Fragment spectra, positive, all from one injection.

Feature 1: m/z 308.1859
- Big peaks (> 20 %): 308.1859 [C17H26NO4+ (precursor)]
- Mid-size peaks (5–20 %): 100.1122 [C6H14N+], 277.1775, 276.1447
- Small peaks (≤ 5 %): 291.1341, 111.0442 [C6H7O2+], 83.0495 [C5H7O+], 123.1043, 291.0999, 110.0602 [C6H8NO+], 129.0547 [C6H9O3+], 135.0445 [C8H7O2+], 148.0971 [C6H14NO3+], 85.0286 [C4H5O2+], 130.0862 [C6H12NO2+], 138.0553 [C7H8NO2+], 83.0858 [C6H11+], 290.1038, 146.0816 [C6H12NO3+], 126.0550 [C6H8NO2+], 263.1050, 128.0707 [C6H10NO2+]
Identity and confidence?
Ion formula C17H26NO4+; adduct and structure open. Retention 62 s.

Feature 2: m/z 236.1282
- Big peaks (> 20 %): 236.1283 [C13H18NO3+ (precursor)]
- Mid-size peaks (5–20 %): 218.1177 [C13H16NO2+ (H2O lost)]
- Small peaks (≤ 5 %): 141.0547 [C7H9O3+ (C6H9N lost)], 218.0806, 168.0661 [C8H10NO3+ (C5H8 lost)], 219.0481, 190.1217, 176.1066 [C11H14NO+ (C2H4O2 lost)], 190.0866 [C11H12NO2+ (C2H6O lost)], 186.0762, 111.0441 [C6H7O2+], 126.0550 [C6H8NO2+], 88.0757 [C4H10NO+], 97.0285 [C5H5O2+], 162.0912 [C10H12NO+ (C3H6O2 lost)], 132.1019 [C6H14NO2+], 201.0755, 99.0441 [C5H7O2+], 138.0552 [C7H8NO2+ (C6H10O lost)], 183.0649, 146.0809 [C6H12NO3+ (C7H6 lost)], 121.0762
What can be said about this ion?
Ion formula C13H18NO3+; adduct and structure open. Retention 78 s.

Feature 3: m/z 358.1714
- Big peaks (> 20 %): 85.0286 [C4H5O2+], 75.0444 [C3H7O2+], 127.0392 [C6H7O3+], 145.0497 [C6H9O4+], 163.0604 [C6H11O5+], 97.0286 [C5H5O2+], 129.0548 [C6H9O3+], 87.0443 [C4H7O2+], 111.0442 [C6H7O2+]
- Mid-size peaks (5–20 %): 159.0656 [C7H11O4+], 177.0764 [C7H13O5+], 83.0494 [C5H7O+], 147.0652 [C6H11O4+], 99.0443 [C5H7O2+], 101.0599 [C5H9O2+], 91.0392 [C3H7O3+], 255.0861 [C12H15O6+], 323.0772, 115.0390 [C5H7O3+], 323.1118, 358.1696 [C13H28NO10+ (precursor)], 341.0851
Best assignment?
Ion C13H28NO10+, likely [M+NH4]+ of C13H24O10; structure open. Retention 60 s.

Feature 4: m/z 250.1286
- Big peaks (> 20 %): 138.0550 [C7H8NO2+], 126.0551 [C6H8NO2+], 218.1023 [C9H16NO5+ (CH4O lost)], 200.0918 [C9H14NO4+ (CH6O2 lost)], 182.0812 [C9H12NO3+ (CH8O3 lost)], 140.0706 [C7H10NO2+], 111.0441 [C6H7O2+], 158.0814 [C7H12NO3+ (C3H8O3 lost)], 84.0445 [C4H6NO+], 232.0968, 128.0706 [C6H10NO2+], 168.0655 [C8H10NO3+ (C2H10O3 lost)], 98.0601 [C5H8NO+], 141.0547 [C7H9O3+], 232.1166, 100.1121 [C6H14N+], 204.1019, 90.0550 [C3H8NO2+]
- Mid-size peaks (5–20 %): 85.0286 [C4H5O2+], 83.0493 [C5H7O+], 97.0285 [C5H5O2+], 124.0758 [C7H10NO+]
What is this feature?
Ion C10H20NO6+, likely [M+H]+ of C10H19NO6; structure open. Retention 66 s.

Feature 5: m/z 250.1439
- Big peaks (> 20 %): 250.1441 [C14H20NO3+ (precursor)], 126.0551 [C6H8NO2+], 138.0550 [C7H8NO2+], 200.0919
- Mid-size peaks (5–20 %): 218.1024, 182.0813 [C9H12NO3+ (C5H8 lost)], 140.0707 [C7H10NO2+], 158.0813 [C7H12NO3+ (C7H8 lost)], 111.0442 [C6H7O2+], 141.0547 [C7H9O3+], 232.0968, 84.0446 [C4H6NO+], 98.0602 [C5H8NO+], 128.0706 [C6H10NO2+], 168.0655 [C8H10NO3+ (C6H10 lost)], 232.1167, 204.1021 [C12H14NO2+ (C2H6O lost)]
- Small peaks (≤ 5 %): 85.0286 [C4H5O2+], 90.0551 [C3H8NO2+], 83.0494 [C5H7O+], 108.0445 [C6H6NO+], 96.0445 [C5H6NO+]
Which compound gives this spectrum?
Ion formula C14H20NO3+; adduct and structure open. Retention 67 s.

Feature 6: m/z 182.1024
- Big peaks (> 20 %): 133.0497 [C5H9O4+ (CH7NO lost)], 115.0391 [C5H7O3+ (CH9NO2 lost)], 85.0286 [C4H5O2+ (C2H11NO3 lost)], 97.0286 [C5H5O2+ (CH11NO3 lost)]
- Mid-size peaks (5–20 %): 87.0442 [C4H7O2+ (C2H9NO3 lost)], 137.0458, 132.0657, 136.0758
- Small peaks (≤ 5 %): 103.0390 [C4H7O3+ (C2H9NO2 lost)], 159.0134, 164.0705, 150.0762, 96.0447, 164.1062, 129.0548, 123.0442, 182.1024 [C6H16NO5+ (precursor)]
Which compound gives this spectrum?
Ion C6H16NO5+, likely [M+NH4]+ of C6H12O5; structure open. Likely class: Organooxygen compounds. Retention 54 s.
Possible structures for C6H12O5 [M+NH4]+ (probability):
- Methyl alpha-arabinofuranoside, COC1OC(CO)C(O)C1O, p=23%
- COC1OCC(O)C(O)C1O, p=21%
- 2-(hydroxymethyl)-2-methoxyoxolane-3,4-diol, COC1(CO)OCC(O)C1O, p=3%
- 4-(hydroxymethyl)-2-methoxyoxolane-3,4-diol, COC1OCC(O)(CO)C1O (in silico), p=3%
- other, p=50%

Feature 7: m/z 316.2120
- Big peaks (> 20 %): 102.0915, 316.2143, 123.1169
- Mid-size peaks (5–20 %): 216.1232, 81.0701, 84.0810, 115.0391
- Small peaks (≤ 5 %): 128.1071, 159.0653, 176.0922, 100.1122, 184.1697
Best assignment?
Unknown. Retention 68 s.

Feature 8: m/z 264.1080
- Big peaks (> 20 %): 144.0657 [C6H10NO3+], 232.1180, 111.0442 [C6H7O2+]
- Mid-size peaks (5–20 %): 126.0551 [C6H8NO2+], 246.1125, 128.0707 [C6H10NO2+], 83.0494 [C5H7O+], 196.0966, 214.1073, 190.0710 [C7H12NO5+ (C3H6O2 lost)], 104.0707 [C4H10NO2+], 84.0445 [C4H6NO+], 129.0547 [C6H9O3+], 85.0286 [C4H5O2+], 146.0812 [C6H12NO3+], 98.0600 [C5H8NO+], 110.0602 [C6H8NO+], 127.0392 [C6H7O3+]
- Small peaks (≤ 5 %): 218.1179, 86.0602 [C4H8NO+], 169.0497 [C8H9O4+ (C2H9NO3 lost)], 204.1016
Which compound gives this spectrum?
Ion C10H18NO7+, likely [M+H]+ of C10H17NO7; structure open. Retention 83 s.

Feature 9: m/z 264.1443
- Big peaks (> 20 %): 104.0707 [C4H10NO2+], 111.0442 [C6H7O2+], 232.1181 [C10H18NO5+ (CH4O lost)], 83.0494 [C5H7O+], 144.0657 [C6H10NO3+], 129.0547 [C6H9O3+], 85.0286 [C4H5O2+], 128.0707 [C6H10NO2+], 214.1075 [C10H16NO4+ (CH6O2 lost)], 86.0602 [C4H8NO+], 246.1111, 126.0550 [C6H8NO2+], 146.0815 [C6H12NO3+], 110.0602 [C6H8NO+], 196.0969 [C10H14NO3+ (CH8O3 lost)], 84.0446 [C4H6NO+]
- Mid-size peaks (5–20 %): 197.0809 [C10H13O4+ (CH9NO2 lost)], 218.1169, 97.0286 [C5H5O2+], 155.0345, 87.0442 [C4H7O2+], 246.1532
Best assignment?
Ion C11H22NO6+, likely [M+H]+ of C11H21NO6; structure open. Retention 65 s.

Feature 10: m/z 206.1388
- Big peaks (> 20 %): 174.1126 [C8H16NO3+ (CH4O lost)], 206.1387 [C9H20NO4+ (precursor)], 98.0601 [C5H8NO+], 97.0285 [C5H5O2+], 88.0758 [C4H10NO+], 112.0758 [C6H10NO+ (C3H10O3 lost)], 142.0864 [C7H12NO2+ (C2H8O2 lost)], 114.0551, 156.0656, 113.0598 [C6H9O2+ (C3H11NO2 lost)], 116.0707 [C5H10NO2+ (C4H10O2 lost)], 174.0766, 115.0391
- Mid-size peaks (5–20 %): 132.1020 [C6H14NO2+ (C3H6O2 lost)], 118.0863 [C5H12NO2+ (C4H8O2 lost)], 156.1019 [C8H14NO2+ (CH6O2 lost)], 126.0550 [C6H8NO2+ (C3H12O2 lost)], 128.0706 [C6H10NO2+ (C3H10O2 lost)], 84.0809 [C5H10N+], 100.0757 [C5H10NO+], 84.0446 [C4H6NO+], 86.0602 [C4H8NO+]
What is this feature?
Ion formula C9H20NO4+; adduct and structure open. Retention 55 s.

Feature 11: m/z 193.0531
- Big peaks (> 20 %): 147.0476 [C6H11O2S+ (CH2O2 lost)], 84.0572
- Mid-size peaks (5–20 %): 97.0285 [C5H5O2+ (C2H8O2S lost)], 161.0269 [C6H9O3S+ (CH4O lost)], 193.0525 [C7H13O4S+ (precursor)], 143.0163 [C6H7O2S+ (CH6O2 lost)], 87.0265 [C4H7S+]
- Small peaks (≤ 5 %): 133.1013, 81.0337, 157.0321, 99.0442, 101.0235, 129.0370, 83.0494, 87.0442
Best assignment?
Ion C7H13O4S+, likely [M+H]+ of C7H12O4S; structure open. Retention 61 s.

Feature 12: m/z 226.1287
- Big peaks (> 20 %): 127.0391 [C6H7O3+ (C2H13NO3 lost)], 87.0442 [C4H7O2+], 85.0286 [C4H5O2+], 159.0654 [C7H11O4+ (CH9NO2 lost)], 99.0441 [C5H7O2+], 177.0759 [C7H13O5+ (CH7NO lost)], 145.0497 [C6H9O4+ (C2H11NO2 lost)], 97.0285 [C5H5O2+]
- Mid-size peaks (5–20 %): 141.0547 [C7H9O3+ (CH11NO3 lost)], 111.0442 [C6H7O2+], 75.0444 [C3H7O2+], 129.0547 [C6H9O3+ (C2H11NO3 lost)], 113.0598 [C6H9O2+], 81.0338 [C5H5O+], 109.0285 [C6H5O2+], 105.0548 [C4H9O3+], 115.0391 [C5H7O3+], 173.0812 [C8H13O4+ (2 H2O + NH3 lost)]
- Small peaks (≤ 5 %): 117.0547 [C5H9O3+], 134.1047, 83.0493 [C5H7O+], 152.1158
Best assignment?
Ion C8H20NO6+, likely [M+NH4]+ of C8H16O6; structure open. Retention 55 s.

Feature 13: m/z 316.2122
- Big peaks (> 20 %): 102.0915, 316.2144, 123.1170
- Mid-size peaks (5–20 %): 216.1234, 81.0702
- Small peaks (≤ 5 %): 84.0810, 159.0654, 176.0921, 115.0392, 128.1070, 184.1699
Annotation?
No confident match or formula. Retention 62 s.

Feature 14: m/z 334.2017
- Big peaks (> 20 %): 334.2017 [C19H28NO4+ (precursor)]
- Small peaks (≤ 5 %): 176.1432 [C12H18N+], 316.1911 [C19H26NO3+ (H2O lost)], 316.1559, 160.0977 [C7H14NO3+], 80.9481, 253.0704, 299.0757, 281.1030, 316.1270, 281.0662, 271.0801, 302.1207, 299.1125, 167.0705 [C9H11O3+], 99.0444 [C5H7O2+], 288.1256, 85.0285 [C4H5O2+], 133.0493 [C5H9O4+], 235.0605, 317.1137, 288.1954 [C18H26NO2+ (CH2O2 lost)]
What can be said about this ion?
Ion formula C19H28NO4+; adduct and structure open. Retention 45 s.

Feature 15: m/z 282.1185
- Big peaks (> 20 %): 127.0392 [C6H7O3+], 187.0603 [C8H11O5+ (C2H9NO3 lost)], 97.0285 [C5H5O2+], 264.1230, 229.0707 [C10H13O6+ (2 H2O + NH3 lost)], 265.1184, 264.0875, 197.0809, 215.0553 [C9H11O6+ (CH9NO2 lost)], 205.0714 [C8H13O6+ (C2H7NO2 lost)], 111.0442 [C6H7O2+], 169.0495 [C8H9O4+], 109.0287 [C6H5O2+], 264.1609, 236.1278, 85.0287 [C4H5O2+], 182.0490, 136.0620, 197.0449 [C9H9O5+ (CH11NO3 lost)]
- Mid-size peaks (5–20 %): 81.0337 [C5H5O+], 151.0759 [C9H11O2+], 83.0494 [C5H7O+]
Identity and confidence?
Ion C10H20NO8+, likely [M+NH4]+ of C10H16O8; structure open. Retention 59 s.

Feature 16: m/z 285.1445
- Big peaks (> 20 %): 285.1450 [C13H21N2O5+ (precursor)], 197.0924 [C9H13N2O3+ (C4H8O2 lost)]
- Mid-size peaks (5–20 %): 241.0819 [C10H13N2O5+ (C3H8 lost)], 270.1214 [C12H18N2O5+•], 226.1312 [C11H18N2O3+•]
- Small peaks (≤ 5 %): 267.1009, 267.1325, 239.1039 [C11H15N2O4+ (C2H6O lost)], 128.0425, 245.1139 [C10H17N2O5+ (C3H4 lost)], 268.1162, 127.0395 [C6H7O3+], 268.0812, 195.1130 [C10H15N2O2+ (C3H6O3 lost)], 240.0865 [C11H14NO5+ (C2H7N lost)], 250.1071 [C13H16NO4+ (H2O + NH3 lost)], 239.1414, 225.1245 [C11H17N2O3+ (C2H4O2 lost)], 222.1131 [C12H16NO3+ (CH5NO2 lost)], 182.0813 [C9H12NO3+], 250.0707, 221.0940
What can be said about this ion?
Ion formula C13H21N2O5+; adduct and structure open. Retention 88 s.

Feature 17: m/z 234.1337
- Big peaks (> 20 %): 99.0441 [C5H7O2+], 125.0598 [C7H9O2+], 202.1074 [C9H16NO4+ (CH4O lost)], 142.0864 [C7H12NO2+ (C3H8O3 lost)], 111.0442 [C6H7O2+], 184.0970 [C9H14NO3+ (CH6O2 lost)], 83.0493 [C5H7O+], 128.0706 [C6H10NO2+], 97.0649 [C6H9O+], 217.1077 [C10H17O5+ (NH3 lost)], 170.0813 [C8H12NO3+ (C2H8O2 lost)], 124.0758 [C7H10NO+], 110.0602 [C6H8NO+], 166.0864 [C9H12NO2+ (CH8O3 lost)], 143.0704 [C7H11O3+ (C3H9NO2 lost)], 140.0705 [C7H10NO2+ (C3H10O3 lost)]
- Mid-size peaks (5–20 %): 152.0707 [C8H10NO2+ (C2H10O3 lost)], 100.0757 [C5H10NO+], 98.0601 [C5H8NO+], 101.0599 [C5H9O2+], 173.0813 [C8H13O4+ (C2H7NO lost)], 113.0598 [C6H9O2+]
Which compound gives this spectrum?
Ion formula C10H20NO5+; adduct and structure open. Likely class: Organooxygen compounds. Retention 84 s.

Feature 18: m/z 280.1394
- Big peaks (> 20 %): 248.1132 [C10H18NO6+ (CH4O lost)], 118.0500 [C4H8NO3+], 230.1026 [C10H16NO5+ (CH6O2 lost)], 194.1023 [C7H16NO5+ (C4H6O2 lost)], 126.0550 [C6H8NO2+], 111.0441 [C6H7O2+], 262.1061, 170.0812 [C8H12NO3+], 262.1280 [C11H20NO6+ (H2O lost)], 248.0915, 98.0602 [C5H8NO+], 141.0548 [C7H9O3+], 97.0285 [C5H5O2+], 234.1118, 176.0919 [C7H14NO4+], 104.0709 [C4H10NO2+], 83.0495 [C5H7O+], 144.0659 [C6H10NO3+], 100.1121 [C6H14N+]
- Mid-size peaks (5–20 %): 86.0601 [C4H8NO+], 116.0711 [C5H10NO2+], 142.0502 [C6H8NO3+]
What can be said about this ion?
Ion C11H22NO7+, likely [M+H]+ of C11H21NO7; structure open. Retention 61 s.

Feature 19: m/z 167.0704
- Big peaks (> 20 %): 107.0493 [C7H7O+ (C2H4O2 lost)], 121.0319, 93.0700 [C7H9+ (C2H2O3 lost)], 121.0649 [C8H9O+ (CH2O2 lost)], 84.9598, 79.0545 [C6H7+ (C3H4O3 lost)], 167.0703 [C9H11O3+ (precursor)], 97.0649 [C6H9O+ (C3H2O2 lost)], 149.0599 [C9H9O2+ (H2O lost)], 125.0598 [C7H9O2+ (C2H2O lost)], 107.0856, 139.0754 [C8H11O2+ (CO lost)], 149.0712, 95.0493 [C6H7O+ (C3H4O2 lost)], 125.0710
- Mid-size peaks (5–20 %): 121.1013, 103.0391 [C4H7O3+ (C5H4 lost)], 149.0963, 91.0543 [C7H7+ (C2H4O3 lost)], 85.0650 [C5H9O+ (C4H2O2 lost)], 123.0442 [C7H7O2+ (C2H4O lost)], 109.0648 [C7H9O+ (C2H2O2 lost)]
What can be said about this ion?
Ion formula C9H11O3+; adduct and structure open. Retention 54 s.

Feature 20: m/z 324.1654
- Big peaks (> 20 %): 292.1393 [C12H22NO7+ (CH4O lost)], 130.0864 [C6H12NO2+], 307.1286, 146.0814 [C6H12NO3+], 87.0443 [C4H7O2+]
- Mid-size peaks (5–20 %): 98.0602 [C5H8NO+], 274.1285 [C12H20NO6+ (CH6O2 lost)], 84.0447 [C4H6NO+], 85.0286 [C4H5O2+], 307.0930, 111.0442 [C6H7O2+], 279.1352, 116.0707 [C5H10NO2+], 100.1121 [C6H14N+], 306.1391, 306.1697, 162.0772 [C6H12NO4+], 127.0407, 306.1000, 128.0705 [C6H10NO2+], 88.0758 [C4H10NO+], 94.0651 [C6H8N+]
Annotation?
Ion C13H26NO8+, likely [M+H]+ of C13H25NO8; structure open. Likely class: Organooxygen compounds. Retention 64 s.

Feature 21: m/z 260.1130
- Big peaks (> 20 %): 260.1117 [C11H18NO6+ (precursor)], 214.1073 [C10H16NO4+ (CH2O2 lost)], 152.0708 [C8H10NO2+], 182.0814 [C9H12NO3+ (C2H6O3 lost)], 154.0862 [C8H12NO2+], 224.0922 [C11H14NO4+ (2 H2O lost)]
- Mid-size peaks (5–20 %): 160.0969 [C7H14NO3+], 136.0757 [C8H10NO+], 200.0920 [C9H14NO4+ (C2H4O2 lost)], 242.1001, 186.0767 [C8H12NO4+ (C3H6O2 lost)], 124.0754 [C7H10NO+], 122.0603 [C7H8NO+], 225.1131, 168.0664 [C8H10NO3+ (C3H8O3 lost)], 210.0760 [C10H12NO4+ (CH6O2 lost)], 125.0599 [C7H9O2+], 150.0549 [C8H8NO2+], 164.0705 [C9H10NO2+ (C2H8O4 lost)], 212.0920 [C10H14NO4+ (CH4O2 lost)], 207.1017, 116.0707 [C5H10NO2+]
What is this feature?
Ion C11H18NO6+, likely [M+H]+ of C11H17NO6; structure open. Retention 72 s.

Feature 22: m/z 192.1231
- Big peaks (> 20 %): 160.0970 [C7H14NO3+ (CH4O lost)], 118.0863 [C5H12NO2+ (C3H6O2 lost)], 192.1228 [C8H18NO4+ (precursor)], 98.0601 [C5H8NO+ (C3H10O3 lost)], 84.0446 [C4H6NO+]
- Mid-size peaks (5–20 %): 142.0864 [C7H12NO2+ (CH6O2 lost)], 102.0550 [C4H8NO2+ (C4H10O2 lost)], 86.0602 [C4H8NO+], 100.0758 [C5H10NO+ (C3H8O3 lost)], 128.0707 [C6H10NO2+ (C2H8O2 lost)], 174.1490, 114.0915 [C6H12NO+ (C2H6O3 lost)], 85.0286 [C4H5O2+], 174.1129 [C8H16NO3+ (H2O lost)], 88.0758 [C4H10NO+], 99.0441 [C5H7O2+ (C3H11NO2 lost)], 112.0757 [C6H10NO+ (C2H8O3 lost)], 83.0494 [C5H7O+], 87.0442 [C4H7O2+], 116.0707 [C5H10NO2+ (C3H8O2 lost)], 101.0836
- Small peaks (≤ 5 %): 97.0649 [C6H9O+ (C2H9NO3 lost)]
What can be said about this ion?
Ion formula C8H18NO4+; adduct and structure open. Retention 54 s.

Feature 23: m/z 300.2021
- Big peaks (> 20 %): 89.0599 [C4H9O2+], 133.0862 [C6H13O3+], 283.1756 [C12H27O7+ (NH3 lost)]
- Mid-size peaks (5–20 %): 177.1124, 282.1254
- Small peaks (≤ 5 %): 195.1234 [C8H19O5+], 239.1494 [C10H23O6+ (C2H7NO lost)], 159.0826, 264.1596, 115.0563, 87.0444, 240.1596
Identity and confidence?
[M+NH4]+ of C12H26O7: Hexaethylene glycol, OCCOCCOCCOCCOCCOCCO, or an isomer much like it. Retention 44 s.
Possible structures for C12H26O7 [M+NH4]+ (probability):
- Hexaethylene glycol, OCCOCCOCCOCCOCCOCCO, p=47%
- other, p=53%

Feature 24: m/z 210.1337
- Big peaks (> 20 %): 85.0286 [C4H5O2+], 87.0442 [C4H7O2+], 99.0442 [C5H7O2+], 161.0810 [C7H13O4+ (CH7NO lost)], 83.0494 [C5H7O+], 143.0704 [C7H11O3+ (CH9NO2 lost)], 111.0442 [C6H7O2+ (C2H13NO3 lost)], 129.0547 [C6H9O3+ (C2H11NO2 lost)], 85.0650 [C5H9O+], 101.0598 [C5H9O2+]
- Mid-size peaks (5–20 %): 115.0755 [C6H11O2+ (C2H9NO3 lost)], 192.1004, 192.0650, 113.0598 [C6H9O2+ (C2H11NO3 lost)], 101.0234 [C4H5O3+], 89.0599 [C4H9O2+], 143.0338, 75.0444 [C3H7O2+], 164.0700
- Small peaks (≤ 5 %): 115.0392 [C5H7O3+ (C3H13NO2 lost)], 178.0864, 97.0647 [C6H9O+]
Which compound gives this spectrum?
Ion C8H20NO5+, likely [M+NH4]+ of C8H16O5; structure open. Retention 75 s.

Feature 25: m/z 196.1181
- Big peaks (> 20 %): 87.0443 [C4H7O2+], 75.0444 [C3H7O2+], 85.0286 [C4H5O2+], 129.0547 [C6H9O3+ (CH9NO2 lost)]
- Mid-size peaks (5–20 %): 147.0654 [C6H11O4+ (CH7NO lost)], 99.0442 [C5H7O2+ (C2H11NO3 lost)], 97.0286 [C5H5O2+ (C2H13NO3 lost)], 101.0599 [C5H9O2+ (C2H9NO3 lost)], 115.0391 [C5H7O3+ (C2H11NO2 lost)], 83.0494 [C5H7O+], 111.0441 [C6H7O2+ (CH11NO3 lost)]
- Small peaks (≤ 5 %): 146.0814, 178.0856, 164.0921, 89.0598
Which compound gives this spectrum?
Ion formula C7H18NO5+; adduct and structure open. Retention 56 s.

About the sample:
Source given for the study: Ocean Environmental Samples
Mass spectrometer: Q Exactive
Method: Q Exactive
Setting: ocean, CCE P2107 cruise
Data set: 220420 CCEP2107JA EnvMetabOrbi
Repository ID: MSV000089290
